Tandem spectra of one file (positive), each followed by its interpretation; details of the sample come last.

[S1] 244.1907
83.0852/10 C6H11+
95.0853/8 C7H11+
97.1008/5 C7H13+
180.1741/10 C12H22N+ (CH2O2 + H2O lost)
226.1802/100 C13H24NO2+ (H2O lost)
What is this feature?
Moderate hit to N-Undecanoylglycine, CCCCCCCCCCC(=O)NCC(=O)O; C13H25NO3 as [M+H]+. The formula is firmer than the structure. Branching and double-bond position are not determined by this spectrum. Class: Carboxylic acids and derivatives. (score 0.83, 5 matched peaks). Retention 8.9 min.

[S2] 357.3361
81.0694/35 C6H9+
83.0849/56 C6H11+
85.1007/39 C6H13+
95.0849/49 C7H11+
97.1009/48 C7H13+
121.1009/43 C9H13+
135.1165/37 C10H15+
139.1111/35 C9H15O+
303.3049/48 C22H39+ (3 H2O lost)
321.3152/100 C22H41O+ (2 H2O lost)
Best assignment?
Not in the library, but it fragments like 16-hydroxypalmitic acid (O=C(O)CCCCCCCCCCCCCCCO) offset by +84.0939 = +C6H12. Likely C22H44O3, observed as [M+H]+. Likely change: C6H12 more (longer chain). The formula is firmer than the structure. Retention 17.0 min.

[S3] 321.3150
69.0691/7 C5H9+
81.0697/16 C6H9+
95.0848/20 C7H11+
97.1006/16 C7H13+
109.1009/12 C8H13+
121.1009/9 C9H13+
135.1161/6 C10H15+
149.1325/5 C11H17+
303.3044/21 C22H39+ (H2O lost)
321.3145/100 C22H41O+ precursor
Annotation?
The ion is C22H41O+. Retention 17.1 min.

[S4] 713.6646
85.1007/9 C6H13+
97.1006/7 C7H13+
135.1166/6 C10H15+
139.1114/8 C9H15O+
149.1320/6 C11H17+
153.1270/7 C10H17O+
303.3044/12 C22H39+
321.3152/30 C22H41O+
339.3255/100 C22H43O2+
357.3363/19 C22H45O3+
Which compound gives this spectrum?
The ion is C44H89O6+. Class: Fatty Acyls. Retention 17.1 min.

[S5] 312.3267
74.0591/4 C3H8NO+
88.0752/16 C4H10NO+
102.0908/11 C5H12NO+
312.3260/100 C20H42NO+ precursor
What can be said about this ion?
Ion C20H42NO+, likely [M+H]+ of C20H41NO; structure open. Retention 18.9 min.
Ranked candidates for C20H41NO [M+H]+: Icosanamide, CCCCCCCCCCCCCCCCCCCC(N)=O (0.46) | none of these (0.54)

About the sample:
Mass spectrometer: impact II
Run type: blank
Dataset: Bacterial Isolates from Scleractinia Coral
